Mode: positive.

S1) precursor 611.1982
129.0541 19 C6H9O3+
177.0544 9 C10H9O3+
195.0247 6
301.0692 21 C16H13O6+
302.0793 8
303.0866 100 C16H15O6+
304.0860 9
345.0954 8 C18H17O7+
413.1176 10
463.1186 10
C28H34O15, [M+H]+: Hesperidin or an isomer (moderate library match). COc1ccc(C2CC(=O)c3c(O)cc(OC4OC(COC5OC(C)C(O)C(O)C5O)C(O)C(O)C4O)cc3O2)cc1O Alternative with the same formula: Neohesperidin (COc1ccc(C2CC(=O)c3c(O)cc(OC4OC(CO)C(O)C(O)C4OC4OC(C)C(O)C(O)C4O)cc3O2)cc1O). Retention time: 2.2 min.

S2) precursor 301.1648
107.0860 46 C8H11+
135.0813 56 C9H11O+
163.0752 100 C10H11O2+
167.1051 23 C10H15O2+
168.1127 14
181.1208 40 C11H17O2+
195.1069 15
209.1168 28 C12H17O3+ (loss of C3H8O3)
241.1449 54
269.1306 13
C15H25O6+; most likely C15H24O6 as [M+H]+. No structure assigned. Retention time: 5.6 min.

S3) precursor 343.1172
281.0824 3 C17H13O4+ (loss of C2H6O2)
282.0878 5
285.0760 5 C16H13O5+ (loss of C3H6O)
297.0754 5 C17H13O5+ (loss of C2H6O)
299.0909 5 C17H15O5+ (loss of C2H4O)
310.0826 3
313.0696 17 C17H13O6+ (loss of C2H6)
327.0851 4 C18H15O6+ (loss of CH4)
328.0929 6
343.1170 100 precursor
C19H18O6, seen as [M+H]+. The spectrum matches Scutellarein tetramethyl ether, COc1ccc(-c2cc(=O)c3c(OC)c(OC)c(OC)cc3o2)cc1 (MSI level 2). Retention time: 5.3 min.

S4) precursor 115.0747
90.9468 7
97.0632 49 C6H9O+ (loss of H2O)
105.9336 5
108.9659 8
115.0742 100 precursor
C6H11O2+; most likely C6H10O2 as [M+H]+. No structure assigned. Retention time: 0.9 min.
Chance of each structure for C6H10O2 [M+H]+: 30% Gamma-Caprolactone, CCC1CCC(=O)O1; 70% not listed

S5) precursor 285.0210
129.9698 10
131.0197 12
136.9405 10
156.0094 100
157.0122 14
225.0521 9 C9H10ClN4O+ (loss of COS)
243.0166 11
245.0487 14
262.0389 12
285.0242 42
Sulfaclozine, Nc1ccc(S(=O)(=O)Nc2cncc(Cl)n2)cc1 or a close isomer (C10H9ClN4O2S, [M+H]+). Likely class: Benzene and substituted derivatives. Retention time: 1.9 min.
Chance of each structure for C10H9ClN4O2S [M+H]+: 39% Sulfaclozine, Nc1ccc(S(=O)(=O)Nc2cncc(Cl)n2)cc1; 25% Sulfachloropyridazine, Nc1ccc(S(=O)(=O)Nc2ccc(Cl)nn2)cc1; 36% not listed

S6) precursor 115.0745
90.9476 7
97.0655 52 C6H9O+ (loss of H2O)
115.0743 100 precursor
C6H11O2+; most likely C6H10O2 as [M+H]+. No structure assigned. Retention time: 0.8 min.
Chance of each structure for C6H10O2 [M+H]+: 18% Hexane-2,5-dione, CC(=O)CCC(C)=O; 4% 5-Hexanolide, CC1CCCC(=O)O1; 3% Gamma-Caprolactone, CCC1CCC(=O)O1; 75% not listed

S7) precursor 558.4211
117.0902 100 C6H13O2+
139.0815 16
144.0763 12
175.1312 23 C9H19O3+
233.1784 19
451.7263 13
541.3937 58 C27H57O10+ (loss of NH3)
542.4020 31
543.4226 14
558.4259 17 precursor
Composition C27H60NO10+; not identified further. This ion alone may not settle the call. Retention time: 5.3 min.

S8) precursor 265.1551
89.1118 4
135.0403 3
136.0813 3
145.0293 21 C9H5O2+
177.0539 100 C10H9O3+ feruloyl acylium
178.0561 8
248.1292 4 C14H18NO3+ (loss of NH3)
265.1560 32 precursor
[M+H]+ of C14H20N2O3: Feruloylputrescine, COc1cc(C=CC(=O)NCCCCN)ccc1O. Likely class: Cinnamic acids and derivatives. Retention time: 1.5 min.
Chance of each structure for C14H20N2O3 [M+H]+: 97% Feruloylputrescine, COc1cc(C=CC(=O)NCCCCN)ccc1O; 3% not listed

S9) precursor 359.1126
165.0536 3 C9H9O3+
169.0707 3
269.0471 3
282.0406 3
298.0839 20
315.0880 4 C17H15O6+ (loss of C2H4O)
326.0791 12
343.0743 7
344.0874 11
359.1123 100 precursor
C19H19O7+; most likely C19H18O7 as [M+H]+. No structure assigned. Retention time: 5.6 min.
Chance of each structure for C19H18O7 [M+H]+: 25% COc1cc(OC)c2c(=O)c(O)c(-c3ccc(OC)c(OC)c3)oc2c1; 75% not listed

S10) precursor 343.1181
282.0853 8
285.0757 6 C16H13O5+ (loss of C3H6O)
297.0754 9 C17H13O5+ (loss of C2H6O)
299.0903 10 C17H15O5+ (loss of C2H4O)
309.0737 7 C18H13O5+ (loss of CH6O)
310.0826 7
313.0723 34 C17H13O6+ (loss of C2H6)
327.0869 9 C18H15O6+ (loss of CH4)
328.0945 11
343.1176 100 precursor
C19H18O6, [M+H]+: Scutellarein tetramethyl ether or an isomer (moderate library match). COc1ccc(-c2cc(=O)c3c(OC)c(OC)c(OC)cc3o2)cc1. Retention time: 5.2 min.

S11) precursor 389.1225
197.0070 3 C8H5O6+
316.0551 5
331.0846 5
341.0649 11 C18H13O7+ (loss of C2H8O)
342.0711 6
359.0753 45 C18H15O8+ (loss of C2H6)
360.0775 11
373.0957 4
374.1057 4
389.1232 100 precursor
5-Demethylnobiletin, COc1ccc(-c2cc(=O)c3c(O)c(OC)c(OC)c(OC)c3o2)cc1OC or a close isomer (C20H20O8, [M+H]+). Retention time: 6.0 min.
Chance of each structure for C20H20O8 [M+H]+: 48% 5-Demethylnobiletin, COc1ccc(-c2cc(=O)c3c(O)c(OC)c(OC)c(OC)c3o2)cc1OC; 7% UNII-8YB4C23QVN, COc1ccc(-c2cc(=O)c3c(OC)c(OC)c(O)c(OC)c3o2)cc1OC; 45% not listed

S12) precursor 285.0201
108.0438 10 C6H6NO+
156.0102 100 C6H6NO2S+
157.0123 9
273.1635 5
285.0186 39 precursor
Composition C10H10ClN4O2S+; not identified further. Possibly formed in the source. Retention time: 2.3 min.

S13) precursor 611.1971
85.0272 12 C4H5O2+
129.0532 11 C6H9O3+
153.0181 13 C7H5O4+
177.0533 16 C10H9O3+
301.0703 21 C16H13O6+
303.0862 100 C16H15O6+
304.0902 14
449.1430 11 C22H25O10+
463.1246 13
465.1391 17 C22H25O11+
Formula C28H34O15, ion [M+H]+. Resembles Hesperidin (COc1ccc(C2CC(=O)c3c(O)cc(OC4OC(COC5OC(C)C(O)C(O)C5O)C(O)C(O)C4O)cc3O2)cc1O) but not peak for peak; possibly an isomer. Ambiguous: 7-[(2-O-alpha-L-Rhamnopyranosyl-beta-D-glucopyranosyl)oxy]-4',5-dihydroxy-3'-methoxyflavanone (COc1cc(C2CC(=O)c3c(O)cc(OC4OC(CO)C(O)C(O)C4OC4OC(C)C(O)C(O)C4O)cc3O2)ccc1O) fits too. Retention time: 2.7 min.

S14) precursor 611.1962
85.0277 9 C4H5O2+
129.0532 13 C6H9O3+
147.0640 10 C6H11O4+
153.0179 13 C7H5O4+
177.0547 8 C10H9O3+
301.0689 7
303.0862 100 C16H15O6+
304.0891 17
449.1426 11 C22H25O10+
465.1381 19 C22H25O11+
Neutral formula C28H34O15 ([M+H]+); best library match Hesperidin, SMILES COc1ccc(C2CC(=O)c3c(O)cc(OC4OC(COC5OC(C)C(O)C(O)C5O)C(O)C(O)C4O)cc3O2)cc1O. Stereochemistry is not determined. Retention time: 2.8 min.

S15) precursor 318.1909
107.0833 29
135.0786 23
163.0748 52 C10H11O2+
167.1035 11
181.1225 62 C11H17O2+
182.1264 12
209.1165 16 C12H17O3+
241.1420 91 C13H21O4+ (loss of C2H7NO2)
269.1392 100 C14H21O5+ (loss of CH7NO)
270.1415 21
C15H28NO6+; most likely C15H24O6 as [M+NH4]+. No structure assigned. Retention time: 5.7 min.

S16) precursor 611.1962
85.0291 26 C4H5O2+
153.0168 37 C7H5O4+
177.0530 10 C10H9O3+
258.0536 16
301.0712 9 C16H13O6+
303.0861 100 C16H15O6+
304.0894 31
346.1111 9
449.1500 12
463.1262 15
Hesperidin, COc1ccc(C2CC(=O)c3c(O)cc(OC4OC(COC5OC(C)C(O)C(O)C5O)C(O)C(O)C4O)cc3O2)cc1O or a close isomer (C28H34O15, [M+H]+). Retention time: 2.2 min.
Chance of each structure for C28H34O15 [M+H]+: 17% Neohesperidin, COc1ccc(C2CC(=O)c3c(O)cc(OC4OC(CO)C(O)C(O)C4OC4OC(C)C(O)C(O)C4O)cc3O2)cc1O; 12% Hesperidin, COc1ccc(C2CC(=O)c3c(O)cc(OC4OC(COC5OC(C)C(O)C(O)C5O)C(O)C(O)C4O)cc3O2)cc1O; 5% COc1cc(C2CC(=O)c3c(O)cc(OC4OC(CO)C(O)C(O)C4OC4OC(C)C(O)C(O)C4O)cc3O2)ccc1O; 3% COc1cc(O)cc(C2CC(=O)c3c(O)cc(OC4OC(CO)C(O)C(O)C4OC4OC(C)C(O)C(O)C4O)cc3O2)c1; 3% COc1ccc(C2CC(=O)c3c(O)cc(OC4OC(CO)C(OC5OC(C)C(O)C(O)C5O)C(O)C4O)cc3O2)cc1O; 60% not listed

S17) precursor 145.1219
109.1007 100 C8H13+ (loss of 2 H2O)
110.1035 10
127.1124 74 C8H15O+ (loss of H2O)
132.0232 5
145.1204 11 precursor
C8H17O2+; most likely C8H16O2 as [M+H]+. No structure assigned. Retention time: 1.9 min.
Chance of each structure for C8H16O2 [M+H]+: 13% Tetrahydro-2,5-dimethyl-2H-pyranmethanol, CC1CCC(C)(CO)OC1; 87% not listed

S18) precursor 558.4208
117.0916 100 C6H13O2+
175.1316 25 C9H19O3+
176.1275 18 C8H18NO3+
233.1747 61 C12H25O4+
349.2634 23
425.3151 15
465.3478 15
541.3898 55 C27H57O10+ (loss of NH3)
542.4004 18
546.2798 16
Composition C27H60NO10+; not identified further. This ion alone may not settle the call. Retention time: 5.3 min.

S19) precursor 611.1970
85.0275 16 C4H5O2+
129.0545 9 C6H9O3+
147.0643 11 C6H11O4+
153.0178 14 C7H5O4+
177.0541 12 C10H9O3+
301.0700 28
303.0866 100 C16H15O6+
304.0909 23
449.1436 10 C22H25O10+
465.1334 11
C28H34O15, [M+H]+: Hesperidin or an isomer (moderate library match). COc1ccc(C2CC(=O)c3c(O)cc(OC4OC(COC5OC(C)C(O)C(O)C5O)C(O)C(O)C4O)cc3O2)cc1O Ambiguous: Neohesperidin (COc1ccc(C2CC(=O)c3c(O)cc(OC4OC(CO)C(O)C(O)C4OC4OC(C)C(O)C(O)C4O)cc3O2)cc1O) fits too. Retention time: 2.7 min.

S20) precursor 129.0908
79.0472 4
81.0708 6 C6H9+ (loss of CH4O2)
95.0844 5
97.0642 14 C6H9O+ (loss of CH4O)
111.0795 46 C7H11O+ (loss of H2O)
111.1159 5
127.0478 5
129.0896 100 precursor
Ion formula probably C7H13O2+. Retention time: 6.2 min.
Chance of each structure for C7H12O2 [M+H]+: 7% CC1CCC(=O)OC1C; 3% 2-methoxycyclohex-2-en-1-ol, COC1=CCCCC1O; 90% not listed

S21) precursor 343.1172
282.0876 4
285.0759 4 C16H13O5+ (loss of C3H6O)
297.0749 6 C17H13O5+ (loss of C2H6O)
299.0903 5 C17H15O5+ (loss of C2H4O)
309.0753 2 C18H13O5+ (loss of CH6O)
313.0704 16 C17H13O6+ (loss of C2H6)
314.0761 3
327.0859 5 C18H15O6+ (loss of CH4)
328.0943 6
343.1176 100 precursor
Tentative: Scutellarein tetramethyl ether (C19H18O6, [M+H]+), COc1ccc(-c2cc(=O)c3c(OC)c(OC)c(OC)cc3o2)cc1, or a close isomer. Could also be 7,3',4',5'-tetramethoxyflavone (COc1ccc2c(=O)cc(-c3cc(OC)c(OC)c(OC)c3)oc2c1). Retention time: 5.3 min.

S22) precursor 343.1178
240.2321 19
282.0894 5
297.0744 6 C17H13O5+ (loss of C2H6O)
299.0937 6
310.0865 3
311.0906 4 C18H15O5+ (loss of CH4O)
313.0700 21 C17H13O6+ (loss of C2H6)
327.0851 5 C18H15O6+ (loss of CH4)
328.0897 6
343.1182 100 precursor
C19H19O6+; most likely C19H18O6 as [M+H]+. No structure assigned. Retention time: 5.2 min.
Chance of each structure for C19H18O6 [M+H]+: 6% zapotin, COc1cccc(OC)c1-c1cc(=O)c2c(OC)c(OC)ccc2o1; 5% Scutellarein tetramethyl ether, COc1ccc(-c2cc(=O)c3c(OC)c(OC)c(OC)cc3o2)cc1; 4% 7-hydroxy-5-methyl-2-(3,4,5-trimethoxyphenyl)chromen-4-one, COc1cc(-c2cc(=O)c3c(C)cc(O)cc3o2)cc(OC)c1OC; 3% 7,3',4',5'-tetramethoxyflavone, COc1ccc2c(=O)cc(-c3cc(OC)c(OC)c(OC)c3)oc2c1; 82% not listed

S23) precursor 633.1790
178.0575 9
205.9821 11
303.0912 14 C9H19O11+
304.0742 13
325.0648 13
331.0962 41
388.0001 10
466.1504 10
554.0966 11
633.1747 100 precursor
Composition C28H34NaO15+; not identified further. Retention time: 2.6 min.

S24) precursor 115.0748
90.9481 6
95.0300 10
96.0462 5
97.0632 77 C6H9O+ (loss of H2O)
100.0271 4
115.0759 100 precursor
C6H11O2+; most likely C6H10O2 as [M+H]+. No structure assigned. Retention time: 0.7 min.
Chance of each structure for C6H10O2 [M+H]+: 30% Gamma-Caprolactone, CCC1CCC(=O)O1; 70% not listed

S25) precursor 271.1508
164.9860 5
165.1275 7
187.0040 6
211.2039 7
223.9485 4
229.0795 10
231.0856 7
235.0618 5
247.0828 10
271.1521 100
No annotation. Retention time: 1.9 min.

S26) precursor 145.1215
84.9580 9
107.0847 7
109.1003 94 C8H13+ (loss of 2 H2O)
122.0229 7
127.1108 100 C8H15O+ (loss of H2O)
128.1176 6
145.1202 16 precursor
C8H17O2+; most likely C8H16O2 as [M+H]+. No structure assigned. Retention time: 1.9 min.
Chance of each structure for C8H16O2 [M+H]+: 13% Tetrahydro-2,5-dimethyl-2H-pyranmethanol, CC1CCC(C)(CO)OC1; 87% not listed

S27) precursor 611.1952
153.0150 12
233.0562 12
299.0142 11
301.0681 18 C16H13O6+
303.0836 100 C16H15O6+
304.0929 16
345.1027 16 C11H21O12+
371.0954 11 C16H19O10+
413.1149 14
465.1408 21 C22H25O11+
Composition C28H35O15+; not identified further. Retention time: 2.1 min.
Chance of each structure for C28H34O15 [M+H]+: 10% Hesperidin, COc1ccc(C2CC(=O)c3c(O)cc(OC4OC(COC5OC(C)C(O)C(O)C5O)C(O)C(O)C4O)cc3O2)cc1O; 3% COc1ccc(C=CC(=O)c2c(O)cc(OC3OC(CO)C(O)C(O)C3OC3OC(C)C(O)C(O)C3O)cc2O)cc1O; 3% COc1cc(O)cc(C2CC(=O)c3c(O)cc(OC4OC(CO)C(O)C(O)C4OC4OC(C)C(O)C(O)C4O)cc3O2)c1; 84% not listed

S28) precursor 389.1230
165.0614 3
169.0107 3
341.0638 9 C18H13O7+ (loss of C2H8O)
342.0721 5
359.0726 23 C18H15O8+ (loss of C2H6)
360.0781 7
360.1129 4
373.0891 3 C19H17O8+ (loss of CH4)
374.0954 8
389.1231 100 precursor
C20H21O8+; most likely C20H20O8 as [M+H]+. No structure assigned. Retention time: 6.0 min.
Chance of each structure for C20H20O8 [M+H]+: 7% 5-Demethylnobiletin, COc1ccc(-c2cc(=O)c3c(O)c(OC)c(OC)c(OC)c3o2)cc1OC; 4% UNII-8YB4C23QVN, COc1ccc(-c2cc(=O)c3c(OC)c(OC)c(O)c(OC)c3o2)cc1OC; 3% 4'-hydroxy-3',5,6,7,8-pentamethoxyflavone, COc1cc(-c2cc(=O)c3c(OC)c(OC)c(OC)c(OC)c3o2)ccc1O; 86% not listed

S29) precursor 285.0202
108.0424 15
156.0108 100 C6H6NO2S+
157.0221 12
158.0083 7
167.1034 8
245.0454 32
262.0495 6
271.1475 5
273.1716 11
285.0175 48 precursor
Composition C10H10ClN4O2S+; not identified further. Possibly formed in the source. Retention time: 2.2 min.

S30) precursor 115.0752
90.9469 6
97.0641 87 C6H9O+ (loss of H2O)
98.0699 9
98.9133 5
99.0427 6 C5H7O2+ (loss of CH4)
115.0738 100 precursor
C6H11O2+; most likely C6H10O2 as [M+H]+. No structure assigned. Retention time: 1.0 min.
Chance of each structure for C6H10O2 [M+H]+: 18% Hexane-2,5-dione, CC(=O)CCC(C)=O; 4% 5-Hexanolide, CC1CCCC(=O)O1; 3% Gamma-Caprolactone, CCC1CCC(=O)O1; 75% not listed

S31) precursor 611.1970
85.0273 10 C4H5O2+
129.0539 10 C6H9O3+
147.0647 11 C6H11O4+
153.0175 11 C7H5O4+
177.0538 8 C10H9O3+
303.0863 100 C16H15O6+
304.0891 16
431.1336 9 C22H23O9+
449.1437 12 C22H25O10+
465.1391 19 C22H25O11+
[M+H]+, C28H34O15, c1c(OC2OC(COC3OC(C)C(O)C(O)C3O)C(O)C(O)C2O)cc(O)c2c1OC(c1ccc(OC)c(O)c1)CC2=O, Hesperidin [level 2] Isomers are not excluded. Retention time: 2.8 min.

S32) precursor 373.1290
312.0940 4
315.0827 5 C17H15O6+ (loss of C3H6O)
327.0877 7 C18H15O6+ (loss of C2H6O)
339.0973 4
341.0983 3 C19H17O6+ (loss of CH4O)
343.0819 16 C18H15O7+ (loss of C2H6)
344.0885 4
357.0978 4 C19H17O7+ (loss of CH4)
358.1028 4
373.1281 100 precursor
C20H21O7+; most likely C20H20O7 as [M+H]+. No structure assigned. Likely class: Flavonoids. Retention time: 4.7 min.
Chance of each structure for C20H20O7 [M+H]+: 5% Quercetin Pentamethyl Ether, COc1cc(OC)c2c(=O)c(OC)c(-c3ccc(OC)c(OC)c3)oc2c1; 4% 2-(2,4-dimethoxyphenyl)-3,5,7-trimethoxychromen-4-one, COc1ccc(-c2oc3cc(OC)cc(OC)c3c(=O)c2OC)c(OC)c1; 3% 3,5,7,2',6'-Pentamethoxyflavone, COc1cc(OC)c2c(=O)c(OC)c(-c3c(OC)cccc3OC)oc2c1; 88% not listed

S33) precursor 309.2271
115.0745 19 C6H11O2+
117.0903 100 C6H13O2+
118.0924 13
133.0829 7
135.1012 8 C6H15O3+
143.0916 8
156.0553 10
175.1332 55 C9H19O3+
184.9445 7
309.2271 30 precursor
C15H33O6+; most likely C15H32O6 as [M+H]+. No structure assigned. Retention time: 3.0 min.
Chance of each structure for C15H32O6 [M+H]+: 19% PPG (5), CC(O)COC(C)COC(C)COC(C)COC(C)CO; 10% OCCCOCCCOCCCOCCCOCCCO; 8% CC(O)COCC(C)OC(C)COCC(C)OC(C)CO; 5% CC(O)COC(C)COCC(C)OCC(C)OCC(C)O; 3% CC(O)COCC(C)OCC(C)OCC(C)OCC(C)O (in silico); 55% not listed

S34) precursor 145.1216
109.1000 96 C8H13+ (loss of 2 H2O)
110.1064 4
127.1107 100 C8H15O+ (loss of H2O)
128.1231 5
145.1194 19
C8H17O2+; most likely C8H16O2 as [M+H]+. No structure assigned. Retention time: 2.0 min.
Chance of each structure for C8H16O2 [M+H]+: 13% Tetrahydro-2,5-dimethyl-2H-pyranmethanol, CC1CCC(C)(CO)OC1; 87% not listed

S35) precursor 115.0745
79.0545 9 C6H7+ (loss of 2 H2O)
90.9468 4
97.0636 100 C6H9O+ (loss of H2O)
98.0649 14
99.9443 4
115.0752 43 precursor
C6H11O2+; most likely C6H10O2 as [M+H]+. No structure assigned. Retention time: 1.0 min.
Chance of each structure for C6H10O2 [M+H]+: 18% Hexane-2,5-dione, CC(=O)CCC(C)=O; 4% 5-Hexanolide, CC1CCCC(=O)O1; 3% Gamma-Caprolactone, CCC1CCC(=O)O1; 75% not listed

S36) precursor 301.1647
107.0838 35
135.0815 80
163.0743 100 C10H11O2+
167.1052 30 C10H15O2+
181.1227 91 C11H17O2+
182.1239 22
195.0987 39
209.1166 40 C12H17O3+ (loss of C3H8O3)
241.1433 80 C13H21O4+ (loss of C2H4O2)
242.1500 37
C15H25O6+; most likely C15H24O6 as [M+H]+. No structure assigned. Retention time: 5.7 min.

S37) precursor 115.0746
90.9499 7
97.0646 52 C6H9O+ (loss of H2O)
98.0689 6
115.0748 100 precursor
C6H11O2+; most likely C6H10O2 as [M+H]+. No structure assigned. Retention time: 1.2 min.
Chance of each structure for C6H10O2 [M+H]+: 18% Hexane-2,5-dione, CC(=O)CCC(C)=O; 4% 5-Hexanolide, CC1CCCC(=O)O1; 3% Gamma-Caprolactone, CCC1CCC(=O)O1; 75% not listed

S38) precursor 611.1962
85.0268 10 C4H5O2+
129.0523 14
147.0671 9
301.0738 29
303.0856 100 C16H15O6+
304.0905 26
431.1353 10 C22H23O9+
449.1407 12 C22H25O10+
463.1183 12
465.1408 29 C22H25O11+
Formula C28H34O15, ion [M+H]+. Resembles Hesperidin (COc1ccc(C2CC(=O)c3c(O)cc(OC4OC(COC5OC(C)C(O)C(O)C5O)C(O)C(O)C4O)cc3O2)cc1O) but not peak for peak; possibly an isomer. Alternative with the same formula: Neohesperidin (COc1ccc(C2CC(=O)c3c(O)cc(OC4OC(CO)C(O)C(O)C4OC4OC(C)C(O)C(O)C4O)cc3O2)cc1O). Retention time: 2.7 min.

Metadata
Species: Citrus sinensis
MS platform: maXis 4G
Study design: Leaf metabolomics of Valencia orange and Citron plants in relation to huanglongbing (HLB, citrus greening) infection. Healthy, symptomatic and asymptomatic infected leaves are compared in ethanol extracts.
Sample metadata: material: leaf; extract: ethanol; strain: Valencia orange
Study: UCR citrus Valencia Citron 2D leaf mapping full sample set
